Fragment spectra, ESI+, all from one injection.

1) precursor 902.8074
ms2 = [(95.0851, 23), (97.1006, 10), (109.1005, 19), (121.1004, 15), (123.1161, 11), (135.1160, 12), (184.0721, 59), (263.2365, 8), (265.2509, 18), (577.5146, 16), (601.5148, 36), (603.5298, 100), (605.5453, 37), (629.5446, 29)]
[M+NH4]+ of TG 54:3, C57H104O6 (rule-based lipid annotation). Only the total of carbons and double bonds is known. Eluted at 75.6 min.
Assigned peaks: m/z 629.5446 C41H73O4+; m/z 605.5453 C39H73O4+; m/z 603.5298 C39H71O4+; m/z 601.5148 C39H69O4+; m/z 577.5146 C37H69O4+; m/z 265.2509 C18H33O+; m/z 263.2365 C18H31O+; m/z 135.1160 C10H15+; m/z 123.1161 C9H15+; m/z 121.1004 C9H13+; m/z 109.1005 C8H13+; m/z 97.1006 C7H13+; m/z 95.0851 C7H11+

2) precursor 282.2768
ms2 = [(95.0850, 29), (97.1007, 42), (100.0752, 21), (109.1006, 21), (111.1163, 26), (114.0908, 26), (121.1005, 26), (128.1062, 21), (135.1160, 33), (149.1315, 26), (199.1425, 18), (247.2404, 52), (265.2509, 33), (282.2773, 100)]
Level 3: C18H35NO | [M+H]+ | FA 18:1 amide or isomer. Belongs to fatty acid amide. Eluted at 75.6 min.
Assigned peaks: m/z 282.2773 C18H36NO+ (precursor); m/z 265.2509 C18H33O+ loss of NH3; m/z 247.2404 C18H31+ loss of H2O + NH3; m/z 149.1315 C11H17+; m/z 135.1160 C10H15+; m/z 128.1062 C7H14NO+; m/z 121.1005 C9H13+; m/z 114.0908 C6H12NO+; m/z 111.1163 C8H15+; m/z 109.1006 C8H13+; m/z 100.0752 C5H10NO+; m/z 97.1007 C7H13+; m/z 95.0850 C7H11+

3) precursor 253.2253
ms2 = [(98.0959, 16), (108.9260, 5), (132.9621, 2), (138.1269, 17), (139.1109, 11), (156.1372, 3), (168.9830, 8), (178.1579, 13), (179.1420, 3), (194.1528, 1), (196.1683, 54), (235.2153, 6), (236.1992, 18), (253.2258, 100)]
Composition C15H29N2O+; not identified further. Estimated probability 0.99. Eluted at 75.9 min.
Assigned peaks: m/z 253.2258 C15H29N2O+ (precursor); m/z 236.1992 C15H26NO+ loss of NH3; m/z 235.2153 C15H27N2+ loss of H2O; m/z 196.1683 C12H22NO+ loss of C3H7N; m/z 179.1420 C12H19O+ loss of C3H10N2; m/z 178.1579 C12H20N+ loss of C3H9NO; m/z 156.1372 C9H18NO+ loss of C6H11N; m/z 139.1109 C9H15O+; m/z 138.1269 C9H16N+; m/z 98.0959 C6H12N+

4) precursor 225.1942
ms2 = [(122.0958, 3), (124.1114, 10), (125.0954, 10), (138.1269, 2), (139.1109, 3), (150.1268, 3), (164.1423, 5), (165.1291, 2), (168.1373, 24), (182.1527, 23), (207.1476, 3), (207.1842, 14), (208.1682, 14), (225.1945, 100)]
Likely formula C13H24N2O ([M+H]+, ion C13H25N2O+). Estimated probability 0.79. Eluted at 75.9 min.
Assigned peaks: m/z 225.1945 C13H25N2O+ (precursor); m/z 208.1682 C13H22NO+ loss of NH3; m/z 207.1842 C13H23N2+ loss of H2O; m/z 182.1527 C11H20NO+ loss of C2H5N; m/z 168.1373 C10H18NO+ loss of C3H7N; m/z 164.1423 C11H18N+ loss of C2H7NO; m/z 150.1268 C10H16N+ loss of C3H9NO; m/z 139.1109 C9H15O+ loss of C4H10N2; m/z 138.1269 C9H16N+ loss of C4H9NO; m/z 125.0954 C8H13O+; m/z 124.1114 C8H14N+; m/z 122.0958 C8H12N+

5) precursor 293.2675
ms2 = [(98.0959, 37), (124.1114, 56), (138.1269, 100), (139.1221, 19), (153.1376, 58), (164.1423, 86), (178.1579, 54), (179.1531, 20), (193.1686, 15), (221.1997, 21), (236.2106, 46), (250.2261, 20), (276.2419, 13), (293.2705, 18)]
Likely formula C17H32N4 ([M+H]+, ion C17H33N4+). Estimated probability 0.95. Eluted at 76.1 min.
Assigned peaks: m/z 293.2705 C17H33N4+ (precursor); m/z 276.2419 C17H30N3+ loss of NH3; m/z 250.2261 C15H28N3+ loss of C2H5N; m/z 236.2106 C14H26N3+ loss of C3H7N; m/z 221.1997 C14H25N2+ loss of C3H8N2; m/z 193.1686 C12H21N2+; m/z 179.1531 C11H19N2+; m/z 178.1579 C12H20N+; m/z 164.1423 C11H18N+; m/z 153.1376 C9H17N2+; m/z 139.1221 C8H15N2+; m/z 138.1269 C9H16N+; m/z 124.1114 C8H14N+; m/z 98.0959 C6H12N+

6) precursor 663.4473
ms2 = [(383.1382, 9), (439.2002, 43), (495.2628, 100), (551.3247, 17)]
Neutral formula C42H63O4P ([M+H]+); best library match Tris(2,4-di-tert-butylphenyl)phosphate, SMILES CC(C)(C)c1ccc(OP(=O)(Oc2ccc(C(C)(C)C)cc2C(C)(C)C)Oc2ccc(C(C)(C)C)cc2C(C)(C)C)c(C(C)(C)C)c1. Compound class: Organic acids and derivatives > Organic phosphoric acids and derivatives. Eluted at 76.1 min.
Assigned peaks: m/z 551.3247 C34H48O4P+; m/z 495.2628 C30H40O4P+; m/z 439.2002 C26H32O4P+; m/z 383.1382 C22H24O4P+

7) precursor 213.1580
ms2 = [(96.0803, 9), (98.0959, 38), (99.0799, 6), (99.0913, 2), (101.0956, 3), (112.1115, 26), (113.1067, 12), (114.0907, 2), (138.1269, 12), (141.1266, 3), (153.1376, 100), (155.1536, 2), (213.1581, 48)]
Composition C11H21N2O2+; not identified further. Estimated probability 0.99. Eluted at 76.2 min.
Assigned peaks: m/z 213.1581 C11H21N2O2+ (precursor); m/z 153.1376 C9H17N2+ loss of C2H4O2; m/z 138.1269 C9H16N+ loss of C2H5NO2; m/z 113.1067 C6H13N2+; m/z 112.1115 C7H14N+; m/z 99.0799 C6H11O+; m/z 98.0959 C6H12N+; m/z 96.0803 C6H10N+

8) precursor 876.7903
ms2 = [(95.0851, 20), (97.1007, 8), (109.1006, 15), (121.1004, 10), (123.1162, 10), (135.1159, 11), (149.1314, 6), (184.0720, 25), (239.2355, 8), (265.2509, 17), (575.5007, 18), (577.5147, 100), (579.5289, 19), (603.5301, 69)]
[M+NH4]+ of TG 52:2, C55H102O6 (rule-based lipid annotation). Eluted at 76.2 min.
Assigned peaks: m/z 603.5301 C39H71O4+; m/z 579.5289 C37H71O4+; m/z 577.5147 C37H69O4+; m/z 575.5007 C37H67O4+; m/z 265.2509 C18H33O+; m/z 239.2355 C16H31O+; m/z 149.1314 C11H17+; m/z 135.1159 C10H15+; m/z 123.1162 C9H15+; m/z 121.1004 C9H13+; m/z 109.1006 C8H13+; m/z 97.1007 C7H13+; m/z 95.0851 C7H11+

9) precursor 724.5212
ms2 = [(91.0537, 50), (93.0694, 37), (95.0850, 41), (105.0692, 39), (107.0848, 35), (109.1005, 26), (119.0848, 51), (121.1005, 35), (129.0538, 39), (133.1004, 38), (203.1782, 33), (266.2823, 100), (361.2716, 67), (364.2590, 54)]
Composition C41H75NO7P+; not identified further. Likely class: Glycerophospholipids. Estimated probability 1.00. Eluted at 76.3 min.
Assigned peaks: m/z 364.2590 C18H39NO4P+; m/z 361.2716 C23H37O3+; m/z 266.2823 C18H36N+; m/z 203.1782 C15H23+; m/z 133.1004 C10H13+; m/z 129.0538 C6H9O3+; m/z 121.1005 C9H13+; m/z 119.0848 C9H11+; m/z 109.1005 C8H13+; m/z 107.0848 C8H11+; m/z 105.0692 C8H9+; m/z 95.0850 C7H11+; m/z 93.0694 C7H9+; m/z 91.0537 C7H7+

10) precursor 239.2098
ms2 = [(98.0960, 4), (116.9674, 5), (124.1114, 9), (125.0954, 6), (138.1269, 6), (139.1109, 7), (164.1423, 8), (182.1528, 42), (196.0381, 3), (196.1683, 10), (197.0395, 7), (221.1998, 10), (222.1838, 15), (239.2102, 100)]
Likely formula C14H26N2O ([M+H]+, ion C14H27N2O+). Estimated probability 0.72. Eluted at 76.4 min.
Assigned peaks: m/z 239.2102 C14H27N2O+ (precursor); m/z 222.1838 C14H24NO+ loss of NH3; m/z 221.1998 C14H25N2+ loss of H2O; m/z 196.1683 C12H22NO+ loss of C2H5N; m/z 182.1528 C11H20NO+ loss of C3H7N; m/z 164.1423 C11H18N+ loss of C3H9NO; m/z 139.1109 C9H15O+; m/z 138.1269 C9H16N+; m/z 125.0954 C8H13O+; m/z 124.1114 C8H14N+; m/z 98.0960 C6H12N+

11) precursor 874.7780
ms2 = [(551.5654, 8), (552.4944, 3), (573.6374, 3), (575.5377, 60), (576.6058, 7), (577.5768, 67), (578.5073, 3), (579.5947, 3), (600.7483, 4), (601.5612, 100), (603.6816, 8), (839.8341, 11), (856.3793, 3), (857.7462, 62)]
Composition C55H104NO6+; not identified further. Estimated probability 0.91. Eluted at 76.6 min.
Assigned peaks: m/z 576.6058 C39H78NO+; m/z 575.5377 C38H71O3+

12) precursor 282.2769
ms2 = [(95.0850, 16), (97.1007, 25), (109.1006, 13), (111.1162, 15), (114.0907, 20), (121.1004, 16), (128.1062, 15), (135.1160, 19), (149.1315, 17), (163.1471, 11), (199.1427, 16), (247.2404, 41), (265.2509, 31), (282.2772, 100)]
[M+H]+ of C18H35NO. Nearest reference: FA 18:1 amide; the fit is partial. Double-bond position and branching are not determined. Compound class: fatty acid amide. Eluted at 76.7 min.
Assigned peaks: m/z 282.2772 C18H36NO+ (precursor); m/z 265.2509 C18H33O+ loss of NH3; m/z 247.2404 C18H31+ loss of H2O + NH3; m/z 149.1315 C11H17+; m/z 135.1160 C10H15+; m/z 128.1062 C7H14NO+; m/z 121.1004 C9H13+; m/z 114.0907 C6H12NO+; m/z 111.1162 C8H15+; m/z 109.1006 C8H13+; m/z 97.1007 C7H13+; m/z 95.0850 C7H11+

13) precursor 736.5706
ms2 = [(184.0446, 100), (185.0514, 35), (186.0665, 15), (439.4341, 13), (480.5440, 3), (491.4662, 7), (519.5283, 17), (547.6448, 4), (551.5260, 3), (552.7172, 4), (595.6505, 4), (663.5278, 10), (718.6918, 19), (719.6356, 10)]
Not annotated. Eluted at 76.8 min.

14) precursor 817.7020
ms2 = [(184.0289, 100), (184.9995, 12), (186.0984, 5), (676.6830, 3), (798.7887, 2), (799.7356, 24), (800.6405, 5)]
Unknown. Eluted at 76.9 min.

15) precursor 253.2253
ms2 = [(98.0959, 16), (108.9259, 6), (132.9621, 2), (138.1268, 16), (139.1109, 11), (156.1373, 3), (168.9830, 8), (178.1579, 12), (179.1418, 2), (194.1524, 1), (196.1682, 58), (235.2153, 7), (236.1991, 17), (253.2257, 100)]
Composition C15H29N2O+; not identified further. Estimated probability 0.99. Eluted at 76.9 min.
Assigned peaks: m/z 253.2257 C15H29N2O+ (precursor); m/z 236.1991 C15H26NO+ loss of NH3; m/z 235.2153 C15H27N2+ loss of H2O; m/z 196.1682 C12H22NO+ loss of C3H7N; m/z 178.1579 C12H20N+ loss of C3H9NO; m/z 156.1373 C9H18NO+ loss of C6H11N; m/z 139.1109 C9H15O+; m/z 138.1268 C9H16N+; m/z 98.0959 C6H12N+

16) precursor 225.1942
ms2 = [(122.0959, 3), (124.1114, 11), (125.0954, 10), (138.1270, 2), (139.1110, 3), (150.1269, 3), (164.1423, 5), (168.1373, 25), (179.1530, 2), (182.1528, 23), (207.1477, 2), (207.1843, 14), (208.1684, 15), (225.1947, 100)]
Likely formula C13H24N2O ([M+H]+, ion C13H25N2O+). Estimated probability 0.79. Eluted at 76.9 min.
Assigned peaks: m/z 225.1947 C13H25N2O+ (precursor); m/z 208.1684 C13H22NO+ loss of NH3; m/z 207.1843 C13H23N2+ loss of H2O; m/z 182.1528 C11H20NO+ loss of C2H5N; m/z 179.1530 C11H19N2+ loss of C2H6O; m/z 168.1373 C10H18NO+ loss of C3H7N; m/z 164.1423 C11H18N+ loss of C2H7NO; m/z 150.1269 C10H16N+ loss of C3H9NO; m/z 139.1110 C9H15O+ loss of C4H10N2; m/z 138.1270 C9H16N+ loss of C4H9NO; m/z 125.0954 C8H13O+; m/z 124.1114 C8H14N+; m/z 122.0959 C8H12N+

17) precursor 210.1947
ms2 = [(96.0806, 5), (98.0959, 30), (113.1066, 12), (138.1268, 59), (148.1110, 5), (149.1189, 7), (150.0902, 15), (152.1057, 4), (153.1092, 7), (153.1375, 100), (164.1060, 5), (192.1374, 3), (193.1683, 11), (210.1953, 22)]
Likely formula C12H23N3 ([M+H]+, ion C12H24N3+). Estimated probability 0.85. Eluted at 77.0 min.
Assigned peaks: m/z 210.1953 C12H24N3+ (precursor); m/z 193.1683 C12H21N2+ loss of NH3; m/z 153.1375 C9H17N2+ loss of C3H7N; m/z 138.1268 C9H16N+ loss of C3H8N2; m/z 113.1066 C6H13N2+ loss of C6H11N; m/z 98.0959 C6H12N+; m/z 96.0806 C6H10N+

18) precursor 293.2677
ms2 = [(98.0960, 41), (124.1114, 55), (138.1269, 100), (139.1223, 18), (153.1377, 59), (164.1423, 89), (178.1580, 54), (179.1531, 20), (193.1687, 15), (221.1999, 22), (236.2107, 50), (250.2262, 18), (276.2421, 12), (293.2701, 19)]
Likely formula C17H32N4 ([M+H]+, ion C17H33N4+). Estimated probability 0.95. Eluted at 77.1 min.
Assigned peaks: m/z 293.2701 C17H33N4+ (precursor); m/z 276.2421 C17H30N3+ loss of NH3; m/z 250.2262 C15H28N3+ loss of C2H5N; m/z 236.2107 C14H26N3+ loss of C3H7N; m/z 221.1999 C14H25N2+ loss of C3H8N2; m/z 193.1687 C12H21N2+; m/z 179.1531 C11H19N2+; m/z 178.1580 C12H20N+; m/z 164.1423 C11H18N+; m/z 153.1377 C9H17N2+; m/z 139.1223 C8H15N2+; m/z 138.1269 C9H16N+; m/z 124.1114 C8H14N+; m/z 98.0960 C6H12N+

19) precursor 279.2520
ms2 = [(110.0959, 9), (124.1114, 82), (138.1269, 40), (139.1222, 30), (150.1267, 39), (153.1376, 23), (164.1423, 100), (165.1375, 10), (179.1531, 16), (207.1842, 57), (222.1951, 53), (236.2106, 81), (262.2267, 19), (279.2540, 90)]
Likely formula C16H30N4 ([M+H]+, ion C16H31N4+). Estimated probability 0.74. Eluted at 77.2 min.
Assigned peaks: m/z 279.2540 C16H31N4+ (precursor); m/z 262.2267 C16H28N3+ loss of NH3; m/z 236.2106 C14H26N3+ loss of C2H5N; m/z 222.1951 C13H24N3+ loss of C3H7N; m/z 207.1842 C13H23N2+ loss of C3H8N2; m/z 179.1531 C11H19N2+; m/z 165.1375 C10H17N2+; m/z 164.1423 C11H18N+; m/z 153.1376 C9H17N2+; m/z 150.1267 C10H16N+; m/z 139.1222 C8H15N2+; m/z 138.1269 C9H16N+; m/z 124.1114 C8H14N+; m/z 110.0959 C7H12N+

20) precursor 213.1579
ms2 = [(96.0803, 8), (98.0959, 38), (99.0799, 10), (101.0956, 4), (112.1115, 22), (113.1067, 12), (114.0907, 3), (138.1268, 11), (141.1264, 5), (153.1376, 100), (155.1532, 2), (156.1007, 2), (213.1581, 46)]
Composition C11H21N2O2+; not identified further. Estimated probability 0.99. Eluted at 77.2 min.
Assigned peaks: m/z 213.1581 C11H21N2O2+ (precursor); m/z 153.1376 C9H17N2+ loss of C2H4O2; m/z 141.1264 C9H17O+ loss of C2H4N2O; m/z 138.1268 C9H16N+ loss of C2H5NO2; m/z 113.1067 C6H13N2+; m/z 112.1115 C7H14N+; m/z 99.0799 C6H11O+; m/z 98.0959 C6H12N+; m/z 96.0803 C6H10N+

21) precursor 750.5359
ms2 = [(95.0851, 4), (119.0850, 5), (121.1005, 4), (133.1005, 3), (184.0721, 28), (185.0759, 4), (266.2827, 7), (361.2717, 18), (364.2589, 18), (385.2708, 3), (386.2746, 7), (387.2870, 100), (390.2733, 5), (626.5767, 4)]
Composition C43H77NO7P+; not identified further. Likely class: Glycerophospholipids. Estimated probability 1.00. Eluted at 77.3 min.
Assigned peaks: m/z 390.2733 C20H41NO4P+; m/z 387.2870 C25H39O3+; m/z 364.2589 C18H39NO4P+; m/z 361.2717 C23H37O3+; m/z 266.2827 C18H36N+; m/z 184.0721 C5H15NO4P+; m/z 119.0850 C9H11+

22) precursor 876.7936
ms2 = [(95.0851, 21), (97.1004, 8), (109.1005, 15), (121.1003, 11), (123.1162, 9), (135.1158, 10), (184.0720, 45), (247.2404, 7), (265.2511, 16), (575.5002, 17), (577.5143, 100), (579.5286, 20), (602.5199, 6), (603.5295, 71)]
Level 3: TG 52:2 | C55H102O6 | [M+NH4]+. Only the total of carbons and double bonds is known. Eluted at 77.3 min.
Assigned peaks: m/z 603.5295 C39H71O4+; m/z 577.5143 C37H69O4+; m/z 575.5002 C37H67O4+; m/z 265.2511 C18H33O+; m/z 247.2404 C18H31+; m/z 135.1158 C10H15+; m/z 123.1162 C9H15+; m/z 121.1003 C9H13+; m/z 109.1005 C8H13+; m/z 97.1004 C7H13+; m/z 95.0851 C7H11+

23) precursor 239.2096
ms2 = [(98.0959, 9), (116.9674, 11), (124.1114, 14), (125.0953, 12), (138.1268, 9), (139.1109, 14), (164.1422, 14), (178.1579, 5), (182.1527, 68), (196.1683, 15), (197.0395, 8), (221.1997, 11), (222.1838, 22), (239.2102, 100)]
Likely formula C14H26N2O ([M+H]+, ion C14H27N2O+). Estimated probability 0.72. Eluted at 77.4 min.
Assigned peaks: m/z 239.2102 C14H27N2O+ (precursor); m/z 222.1838 C14H24NO+ loss of NH3; m/z 221.1997 C14H25N2+ loss of H2O; m/z 196.1683 C12H22NO+ loss of C2H5N; m/z 182.1527 C11H20NO+ loss of C3H7N; m/z 178.1579 C12H20N+ loss of C2H7NO; m/z 164.1422 C11H18N+ loss of C3H9NO; m/z 139.1109 C9H15O+; m/z 138.1268 C9H16N+; m/z 125.0953 C8H13O+; m/z 124.1114 C8H14N+; m/z 98.0959 C6H12N+

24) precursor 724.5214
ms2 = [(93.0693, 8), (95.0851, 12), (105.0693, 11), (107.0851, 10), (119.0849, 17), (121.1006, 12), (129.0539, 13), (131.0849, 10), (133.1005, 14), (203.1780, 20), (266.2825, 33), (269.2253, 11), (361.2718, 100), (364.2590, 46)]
Composition C41H75NO7P+; not identified further. Likely class: Glycerophospholipids. Estimated probability 1.00. Eluted at 77.5 min.
Assigned peaks: m/z 364.2590 C18H39NO4P+; m/z 361.2718 C23H37O3+; m/z 269.2253 C20H29+; m/z 266.2825 C18H36N+; m/z 203.1780 C15H23+; m/z 133.1005 C10H13+; m/z 131.0849 C10H11+; m/z 129.0539 C6H9O3+; m/z 121.1006 C9H13+; m/z 119.0849 C9H11+; m/z 107.0851 C8H11+; m/z 105.0693 C8H9+; m/z 95.0851 C7H11+; m/z 93.0693 C7H9+

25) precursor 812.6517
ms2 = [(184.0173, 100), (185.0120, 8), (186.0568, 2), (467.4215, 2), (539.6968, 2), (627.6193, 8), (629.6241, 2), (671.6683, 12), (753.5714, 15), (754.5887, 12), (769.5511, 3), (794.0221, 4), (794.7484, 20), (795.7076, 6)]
Unknown. Eluted at 77.9 min.

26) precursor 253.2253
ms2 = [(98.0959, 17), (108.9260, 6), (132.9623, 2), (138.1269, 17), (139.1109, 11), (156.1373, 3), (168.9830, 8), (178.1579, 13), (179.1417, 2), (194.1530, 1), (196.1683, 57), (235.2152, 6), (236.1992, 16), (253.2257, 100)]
Composition C15H29N2O+; not identified further. Estimated probability 0.99. Eluted at 78.0 min.
Assigned peaks: m/z 253.2257 C15H29N2O+ (precursor); m/z 236.1992 C15H26NO+ loss of NH3; m/z 235.2152 C15H27N2+ loss of H2O; m/z 196.1683 C12H22NO+ loss of C3H7N; m/z 178.1579 C12H20N+ loss of C3H9NO; m/z 156.1373 C9H18NO+ loss of C6H11N; m/z 139.1109 C9H15O+; m/z 138.1269 C9H16N+; m/z 98.0959 C6H12N+

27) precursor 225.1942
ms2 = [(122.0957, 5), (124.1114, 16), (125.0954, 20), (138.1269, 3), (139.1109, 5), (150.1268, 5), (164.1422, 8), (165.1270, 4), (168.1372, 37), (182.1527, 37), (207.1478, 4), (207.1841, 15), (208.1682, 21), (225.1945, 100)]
Likely formula C13H24N2O ([M+H]+, ion C13H25N2O+). Estimated probability 0.79. Eluted at 78.1 min.
Assigned peaks: m/z 225.1945 C13H25N2O+ (precursor); m/z 208.1682 C13H22NO+ loss of NH3; m/z 207.1841 C13H23N2+ loss of H2O; m/z 182.1527 C11H20NO+ loss of C2H5N; m/z 168.1372 C10H18NO+ loss of C3H7N; m/z 165.1270 C11H17O+ loss of C2H8N2; m/z 164.1422 C11H18N+ loss of C2H7NO; m/z 150.1268 C10H16N+ loss of C3H9NO; m/z 139.1109 C9H15O+ loss of C4H10N2; m/z 138.1269 C9H16N+ loss of C4H9NO; m/z 125.0954 C8H13O+; m/z 124.1114 C8H14N+; m/z 122.0957 C8H12N+

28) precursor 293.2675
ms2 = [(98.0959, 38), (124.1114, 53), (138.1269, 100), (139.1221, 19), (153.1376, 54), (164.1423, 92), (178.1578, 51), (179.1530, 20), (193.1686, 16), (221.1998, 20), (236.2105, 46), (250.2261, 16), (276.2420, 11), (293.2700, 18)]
Likely formula C17H32N4 ([M+H]+, ion C17H33N4+). Estimated probability 0.95. Eluted at 78.1 min.
Assigned peaks: m/z 293.2700 C17H33N4+ (precursor); m/z 276.2420 C17H30N3+ loss of NH3; m/z 250.2261 C15H28N3+ loss of C2H5N; m/z 236.2105 C14H26N3+ loss of C3H7N; m/z 221.1998 C14H25N2+ loss of C3H8N2; m/z 193.1686 C12H21N2+; m/z 179.1530 C11H19N2+; m/z 178.1578 C12H20N+; m/z 164.1423 C11H18N+; m/z 153.1376 C9H17N2+; m/z 139.1221 C8H15N2+; m/z 138.1269 C9H16N+; m/z 124.1114 C8H14N+; m/z 98.0959 C6H12N+

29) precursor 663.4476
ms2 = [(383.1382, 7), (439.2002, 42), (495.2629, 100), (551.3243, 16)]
[M+H]+ of Tris(2,4-di-tert-butylphenyl)phosphate (C42H63O4P); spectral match. CC(C)(C)c1ccc(OP(=O)(Oc2ccc(C(C)(C)C)cc2C(C)(C)C)Oc2ccc(C(C)(C)C)cc2C(C)(C)C)c(C(C)(C)C)c1. Class: Organic acids and derivatives / Organic phosphoric acids and derivatives. Eluted at 78.2 min.
Assigned peaks: m/z 551.3243 C34H48O4P+; m/z 495.2629 C30H40O4P+; m/z 439.2002 C26H32O4P+; m/z 383.1382 C22H24O4P+

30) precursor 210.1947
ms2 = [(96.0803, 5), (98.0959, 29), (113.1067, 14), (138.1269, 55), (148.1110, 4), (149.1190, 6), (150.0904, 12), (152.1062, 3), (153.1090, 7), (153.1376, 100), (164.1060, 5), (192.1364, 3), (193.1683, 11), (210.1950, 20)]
Likely formula C12H23N3 ([M+H]+, ion C12H24N3+). Estimated probability 0.85. Eluted at 78.2 min.
Assigned peaks: m/z 210.1950 C12H24N3+ (precursor); m/z 193.1683 C12H21N2+ loss of NH3; m/z 153.1376 C9H17N2+ loss of C3H7N; m/z 138.1269 C9H16N+ loss of C3H8N2; m/z 113.1067 C6H13N2+ loss of C6H11N; m/z 98.0959 C6H12N+; m/z 96.0803 C6H10N+

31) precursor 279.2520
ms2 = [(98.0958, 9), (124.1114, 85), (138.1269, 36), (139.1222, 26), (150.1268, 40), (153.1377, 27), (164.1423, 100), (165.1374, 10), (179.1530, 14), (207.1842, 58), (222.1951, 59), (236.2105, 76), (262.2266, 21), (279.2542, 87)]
Likely formula C16H30N4 ([M+H]+, ion C16H31N4+). Estimated probability 0.74. Eluted at 78.2 min.
Assigned peaks: m/z 279.2542 C16H31N4+ (precursor); m/z 262.2266 C16H28N3+ loss of NH3; m/z 236.2105 C14H26N3+ loss of C2H5N; m/z 222.1951 C13H24N3+ loss of C3H7N; m/z 207.1842 C13H23N2+ loss of C3H8N2; m/z 179.1530 C11H19N2+; m/z 165.1374 C10H17N2+; m/z 164.1423 C11H18N+; m/z 153.1377 C9H17N2+; m/z 150.1268 C10H16N+; m/z 139.1222 C8H15N2+; m/z 138.1269 C9H16N+; m/z 124.1114 C8H14N+; m/z 98.0958 C6H12N+

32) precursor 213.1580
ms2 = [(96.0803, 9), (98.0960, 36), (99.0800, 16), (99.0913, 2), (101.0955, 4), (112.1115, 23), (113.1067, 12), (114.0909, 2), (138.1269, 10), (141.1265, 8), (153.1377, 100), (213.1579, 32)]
Composition C11H21N2O2+; not identified further. Estimated probability 0.99. Eluted at 78.3 min.
Assigned peaks: m/z 213.1579 C11H21N2O2+ (precursor); m/z 153.1377 C9H17N2+ loss of C2H4O2; m/z 141.1265 C9H17O+ loss of C2H4N2O; m/z 138.1269 C9H16N+ loss of C2H5NO2; m/z 113.1067 C6H13N2+; m/z 112.1115 C7H14N+; m/z 101.0955 C6H13O+; m/z 99.0800 C6H11O+; m/z 98.0960 C6H12N+; m/z 96.0803 C6H10N+

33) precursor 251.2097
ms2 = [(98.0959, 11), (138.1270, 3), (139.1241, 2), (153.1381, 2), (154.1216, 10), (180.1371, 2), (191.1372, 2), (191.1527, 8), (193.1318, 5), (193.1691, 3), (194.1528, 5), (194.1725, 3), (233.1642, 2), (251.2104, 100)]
C15H27N2O+ fits the precursor and fragments; [M+H]+ of C15H26N2O. Structure not assigned. Eluted at 78.4 min.
Assigned peaks: m/z 251.2104 C15H27N2O+ (precursor); m/z 194.1528 C12H20NO+ loss of C3H7N; m/z 193.1691 C12H21N2+ loss of C3H6O; m/z 193.1318 C11H17N2O+ loss of C4H10; m/z 191.1527 C12H19N2+ loss of C3H8O; m/z 180.1371 C11H18NO+ loss of C4H9N; m/z 154.1216 C9H16NO+ loss of C6H11N; m/z 153.1381 C9H17N2+ loss of C6H10O; m/z 138.1270 C9H16N+; m/z 98.0959 C6H12N+

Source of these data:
Source: Mus musculus
Sample metadata: material: lung; strain: C57BL/6J; method: LC-MS/MS lipidomics, HSS T3 column, Velos Orbitrap, positive mode
Data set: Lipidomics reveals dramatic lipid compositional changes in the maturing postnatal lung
